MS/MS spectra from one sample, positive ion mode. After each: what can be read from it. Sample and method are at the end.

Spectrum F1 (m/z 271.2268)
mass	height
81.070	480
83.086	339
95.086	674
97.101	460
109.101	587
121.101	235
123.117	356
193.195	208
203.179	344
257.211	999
Composition C16H31O3+; not identified further. Class: Fatty Acyls. (p = 1.00). RT = 10.7 min.
Peak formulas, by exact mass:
- 257.211 = C15H29O3+ (loss of CH2)
- 203.179 = C15H23+ (loss of CH8O3)
- 193.195 = C14H25+ (loss of C2H6O3)
- 123.117 = C9H15+
- 121.101 = C9H13+
- 109.101 = C8H13+
- 97.101 = C7H13+
- 95.086 = C7H11+
- 83.086 = C6H11+
- 81.070 = C6H9+

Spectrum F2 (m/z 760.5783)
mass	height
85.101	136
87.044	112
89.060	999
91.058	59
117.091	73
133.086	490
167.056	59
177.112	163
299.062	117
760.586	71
Likely formula C38H78O13 ([M+NH4]+, ion C38H82NO13+). (p = 0.95). RT = 11.3 min.
Peak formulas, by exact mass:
- 760.586 = C38H82NO13+ (precursor)
- 299.062 = C9H15O11+
- 177.112 = C8H17O4+
- 167.056 = C5H11O6+
- 117.091 = C6H13O2+
- 89.060 = C4H9O2+
- 87.044 = C4H7O2+
- 85.101 = C6H13+
Chance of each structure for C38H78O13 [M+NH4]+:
- CCCCCCCCCCCCCCOCCOCCOCCOCCOCCOCCOCCOCCOCCOCCOCCOCCO 0.30
- something else 0.70

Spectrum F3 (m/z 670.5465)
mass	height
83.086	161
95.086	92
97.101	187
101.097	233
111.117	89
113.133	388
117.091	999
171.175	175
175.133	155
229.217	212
Likely formula C35H72O10 ([M+NH4]+, ion C35H76NO10+). (p = 0.92). RT = 11.8 min.
Peak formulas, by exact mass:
- 229.217 = C14H29O2+
- 175.133 = C9H19O3+
- 171.175 = C11H23O+
- 117.091 = C6H13O2+
- 113.133 = C8H17+
- 111.117 = C8H15+
- 101.097 = C6H13O+
- 97.101 = C7H13+
- 95.086 = C7H11+
- 83.086 = C6H11+
Chance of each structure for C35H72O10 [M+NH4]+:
- CCCCCCCCOCC(C)OCC(C)OCC(C)OCC(C)OCC(C)OCC(C)OCC(C)OCC(C)OCC(C)O (in silico) 0.14
- something else 0.86

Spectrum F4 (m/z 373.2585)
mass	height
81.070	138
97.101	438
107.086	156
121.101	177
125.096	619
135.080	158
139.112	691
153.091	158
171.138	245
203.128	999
Likely formula C20H36O6 ([M+H]+, ion C20H37O6+). Class: Fatty Acyls. (p = 1.00). RT = 10.9 min.
Peak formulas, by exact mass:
- 203.128 = C10H19O4+
- 171.138 = C10H19O2+
- 153.091 = C9H13O2+
- 139.112 = C9H15O+
- 135.080 = C9H11O+
- 125.096 = C8H13O+
- 121.101 = C9H13+
- 107.086 = C8H11+
- 97.101 = C7H13+
- 81.070 = C6H9+

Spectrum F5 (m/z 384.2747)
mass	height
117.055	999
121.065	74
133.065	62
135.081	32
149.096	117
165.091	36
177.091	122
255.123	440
Composition C21H38NO5+; not identified further. Class: Benzene and substituted derivatives. (p = 1.00). RT = 10.8 min.
Peak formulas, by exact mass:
- 255.123 = C13H19O5+
- 177.091 = C11H13O2+
- 149.096 = C10H13O+
- 133.065 = C9H9O+
- 121.065 = C8H9O+
- 117.055 = C5H9O3+

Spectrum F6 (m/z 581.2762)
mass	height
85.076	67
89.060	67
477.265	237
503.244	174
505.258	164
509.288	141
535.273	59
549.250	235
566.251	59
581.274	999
Composition C34H37N4O5+; not identified further. Class: Tetrapyrroles and derivatives. (p = 0.93). RT = 11.7 min.
Peak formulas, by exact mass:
- 581.274 = C34H37N4O5+ (precursor)
- 566.251 = C33H34N4O5+•
- 549.250 = C33H33N4O4+ (loss of CH4O)
- 503.244 = C32H31N4O2+ (loss of C2H6O3)
- 85.076 = C4H9N2+
Chance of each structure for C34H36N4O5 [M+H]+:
- C=CC1=C(C)C2=CC3=NC(C4C(=O)OC(=O)c5c4[nH]c(c5C)C=c4[nH]c(c(C)c4CC)=CC1=N2)C(CCC(=O)OC)C3C 0.29
- something else 0.71

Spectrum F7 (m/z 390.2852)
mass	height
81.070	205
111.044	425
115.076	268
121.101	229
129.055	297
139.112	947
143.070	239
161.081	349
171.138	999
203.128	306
Likely formula C20H36O6 ([M+NH4]+, ion C20H40NO6+). Class: Fatty Acyls. (p = 0.97). RT = 10.8 min.
Peak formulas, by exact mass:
- 203.128 = C10H19O4+
- 171.138 = C10H19O2+
- 161.081 = C7H13O4+
- 143.070 = C7H11O3+
- 139.112 = C9H15O+
- 129.055 = C6H9O3+
- 121.101 = C9H13+
- 115.076 = C6H11O2+
- 111.044 = C6H7O2+
- 81.070 = C6H9+

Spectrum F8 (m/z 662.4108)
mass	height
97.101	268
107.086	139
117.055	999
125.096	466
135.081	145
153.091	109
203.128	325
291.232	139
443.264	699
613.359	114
Likely formula C33H56O12 ([M+NH4]+, ion C33H60NO12+). (p = 0.94). RT = 10.9 min.
Peak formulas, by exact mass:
- 613.359 = C32H53O11+ (loss of CH7NO)
- 443.264 = C23H39O8+
- 291.232 = C19H31O2+
- 203.128 = C10H19O4+
- 153.091 = C9H13O2+
- 135.081 = C9H11O+
- 125.096 = C8H13O+
- 117.055 = C5H9O3+
- 107.086 = C8H11+
- 97.101 = C7H13+
Chance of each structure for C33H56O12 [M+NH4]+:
- COC(=O)CCCCCCCC(=O)OCC(COC(=O)CCCCCCCC(=O)OC)OC(=O)CCCCCCCC(=O)OC (in silico) 0.17
- something else 0.83

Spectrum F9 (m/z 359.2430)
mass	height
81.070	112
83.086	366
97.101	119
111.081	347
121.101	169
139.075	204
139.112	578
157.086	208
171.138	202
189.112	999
Likely formula C19H34O6 ([M+H]+, ion C19H35O6+). Class: Fatty Acyls. (p = 1.00). RT = 10.8 min.
Peak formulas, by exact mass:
- 189.112 = C9H17O4+
- 171.138 = C10H19O2+
- 157.086 = C8H13O3+
- 139.112 = C9H15O+
- 139.075 = C8H11O2+
- 121.101 = C9H13+
- 111.081 = C7H11O+
- 97.101 = C7H13+
- 83.086 = C6H11+
- 81.070 = C6H9+

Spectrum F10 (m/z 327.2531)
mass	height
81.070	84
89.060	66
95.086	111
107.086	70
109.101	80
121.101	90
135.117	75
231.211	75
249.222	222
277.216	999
Likely formula C19H34O4 ([M+H]+, ion C19H35O4+). (p = 0.86). RT = 10.8 min.
Peak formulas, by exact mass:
- 277.216 = C18H29O2+ (loss of CH6O2)
- 249.222 = C17H29O+ (loss of C2H6O3)
- 231.211 = C17H27+ (loss of C2H8O4)
- 135.117 = C10H15+
- 121.101 = C9H13+
- 109.101 = C8H13+
- 107.086 = C8H11+
- 95.086 = C7H11+
- 81.070 = C6H9+

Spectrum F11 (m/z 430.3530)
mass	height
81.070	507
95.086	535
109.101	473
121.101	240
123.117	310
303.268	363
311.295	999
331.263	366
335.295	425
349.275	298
Likely formula C24H44O5 ([M+NH4]+, ion C24H48NO5+). (p = 0.94). RT = 11.3 min.
Peak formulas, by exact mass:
- 349.275 = C22H37O3+ (loss of C2H11NO2)
- 335.295 = C22H39O2+ (loss of C2H9NO3)
- 331.263 = C22H35O2+ (loss of C2H13NO3)
- 311.295 = C20H39O2+
- 303.268 = C21H35O+
- 123.117 = C9H15+
- 121.101 = C9H13+
- 109.101 = C8H13+
- 95.086 = C7H11+
- 81.070 = C6H9+
Chance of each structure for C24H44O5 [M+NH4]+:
- CCCCCCCCCCCCCCCCC1(OC)C=CC(CC(=O)OC)OO1 0.27
- something else 0.73

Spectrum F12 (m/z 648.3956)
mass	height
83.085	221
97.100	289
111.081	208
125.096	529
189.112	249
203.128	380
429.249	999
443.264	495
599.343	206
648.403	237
Likely formula C32H54O12 ([M+NH4]+, ion C32H58NO12+). (p = 0.99). RT = 10.8 min.
Peak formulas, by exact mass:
- 648.403 = C32H58NO12+ (precursor)
- 599.343 = C31H51O11+ (loss of CH7NO)
- 443.264 = C23H39O8+
- 429.249 = C22H37O8+
- 203.128 = C10H19O4+
- 189.112 = C9H17O4+
- 125.096 = C8H13O+
- 111.081 = C7H11O+
- 83.085 = C6H11+

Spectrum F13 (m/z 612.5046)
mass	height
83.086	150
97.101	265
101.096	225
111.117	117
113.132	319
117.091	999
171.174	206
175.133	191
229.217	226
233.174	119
Likely formula C32H66O9 ([M+NH4]+, ion C32H70NO9+). Class: Organooxygen compounds. (p = 0.93). RT = 11.6 min.
Peak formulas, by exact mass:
- 233.174 = C12H25O4+
- 229.217 = C14H29O2+
- 175.133 = C9H19O3+
- 171.174 = C11H23O+
- 117.091 = C6H13O2+
- 113.132 = C8H17+
- 111.117 = C8H15+
- 101.096 = C6H13O+
- 97.101 = C7H13+
- 83.086 = C6H11+
Chance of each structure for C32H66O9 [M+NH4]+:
- CCCCCCCCOCC(C)OCC(C)OCC(C)OCC(C)OCC(C)OCC(C)OCC(C)OCC(C)O (in silico) 0.14
- something else 0.86

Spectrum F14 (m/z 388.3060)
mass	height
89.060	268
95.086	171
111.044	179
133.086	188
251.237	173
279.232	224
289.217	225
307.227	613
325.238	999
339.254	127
Likely formula C21H38O5 ([M+NH4]+, ion C21H42NO5+). (p = 0.97). RT = 11.0 min.
Peak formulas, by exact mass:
- 339.254 = C20H35O4+ (loss of CH7NO)
- 325.238 = C19H33O4+ (loss of C2H9NO)
- 307.227 = C19H31O3+ (loss of C2H11NO2)
- 289.217 = C19H29O2+ (loss of C2H13NO3)
- 279.232 = C18H31O2+
- 251.237 = C17H31O+
- 111.044 = C6H7O2+
- 95.086 = C7H11+

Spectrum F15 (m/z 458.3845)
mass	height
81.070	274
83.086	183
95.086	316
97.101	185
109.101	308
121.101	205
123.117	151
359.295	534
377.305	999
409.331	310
Composition C26H52NO5+; not identified further. (p = 1.00). RT = 11.5 min.
Peak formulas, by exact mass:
- 409.331 = C25H45O4+ (loss of CH7NO)
- 377.305 = C24H41O3+ (loss of C2H11NO2)
- 359.295 = C24H39O2+ (loss of C2H13NO3)
- 123.117 = C9H15+
- 121.101 = C9H13+
- 109.101 = C8H13+
- 97.101 = C7H13+
- 95.086 = C7H11+
- 83.086 = C6H11+
- 81.070 = C6H9+

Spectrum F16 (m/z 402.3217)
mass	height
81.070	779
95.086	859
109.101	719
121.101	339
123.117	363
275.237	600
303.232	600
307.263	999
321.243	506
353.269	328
Composition C22H44NO5+; not identified further. (p = 1.00). RT = 11.0 min.
Peak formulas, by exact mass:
- 353.269 = C21H37O4+ (loss of CH7NO)
- 321.243 = C20H33O3+ (loss of C2H11NO2)
- 307.263 = C20H35O2+ (loss of C2H9NO3)
- 303.232 = C20H31O2+ (loss of C2H13NO3)
- 275.237 = C19H31O+
- 123.117 = C9H15+
- 121.101 = C9H13+
- 109.101 = C8H13+
- 95.086 = C7H11+
- 81.070 = C6H9+

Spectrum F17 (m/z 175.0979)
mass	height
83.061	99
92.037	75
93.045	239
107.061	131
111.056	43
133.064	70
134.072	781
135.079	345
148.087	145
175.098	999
Composition C9H11N4+; not identified further. (p = 0.97). RT = 11.7 min.
Peak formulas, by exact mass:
- 175.098 = C9H11N4+ (precursor)
- 148.087 = C8H10N3+ (loss of HCN)
- 135.079 = C7H9N3+•
- 134.072 = C7H8N3+ (loss of C2H3N)
- 107.061 = C6H7N2+ (loss of C3H4N2)
- 93.045 = C5H5N2+ (loss of C4H6N2)
- 83.061 = C4H7N2+ (loss of C5H4N2)

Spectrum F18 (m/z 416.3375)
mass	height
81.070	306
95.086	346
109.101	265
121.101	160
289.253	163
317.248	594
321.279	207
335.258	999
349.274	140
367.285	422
Composition C23H46NO5+; not identified further. (p = 1.00). RT = 11.1 min.
Peak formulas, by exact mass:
- 367.285 = C22H39O4+ (loss of CH7NO)
- 349.274 = C22H37O3+ (loss of CH9NO2)
- 335.258 = C21H35O3+ (loss of C2H11NO2)
- 321.279 = C21H37O2+ (loss of C2H9NO3)
- 317.248 = C21H33O2+ (loss of C2H13NO3)
- 289.253 = C20H33O+
- 121.101 = C9H13+
- 109.101 = C8H13+
- 95.086 = C7H11+
- 81.070 = C6H9+

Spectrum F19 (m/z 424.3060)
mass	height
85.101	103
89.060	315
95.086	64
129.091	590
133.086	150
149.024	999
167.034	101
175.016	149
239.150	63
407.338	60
Composition C24H42NO5+; not identified further. (p = 0.91). RT = 11.0 min.
Peak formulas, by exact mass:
- 167.034 = C8H7O4+
- 149.024 = C8H5O3+
- 129.091 = C7H13O2+
- 95.086 = C7H11+
- 85.101 = C6H13+

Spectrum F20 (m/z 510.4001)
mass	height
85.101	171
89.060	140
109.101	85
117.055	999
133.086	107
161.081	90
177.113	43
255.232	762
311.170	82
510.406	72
Likely formula C26H52O8 ([M+NH4]+, ion C26H56NO8+). (p = 0.96). RT = 11.1 min.
Peak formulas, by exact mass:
- 510.406 = C26H56NO8+ (precursor)
- 311.170 = C13H27O8+
- 255.232 = C16H31O2+
- 177.113 = C8H17O4+
- 161.081 = C7H13O4+
- 117.055 = C5H9O3+
- 109.101 = C8H13+
- 89.060 = C4H9O2+
- 85.101 = C6H13+
Chance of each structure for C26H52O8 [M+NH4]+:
- CCCCCCCCCCCCCC(=O)OCCOCCOCCOCCOCCOCCO 0.10
- something else 0.90

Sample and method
Source given for the study: environmental samples
Mass spectrometer: Q Exactive
Sample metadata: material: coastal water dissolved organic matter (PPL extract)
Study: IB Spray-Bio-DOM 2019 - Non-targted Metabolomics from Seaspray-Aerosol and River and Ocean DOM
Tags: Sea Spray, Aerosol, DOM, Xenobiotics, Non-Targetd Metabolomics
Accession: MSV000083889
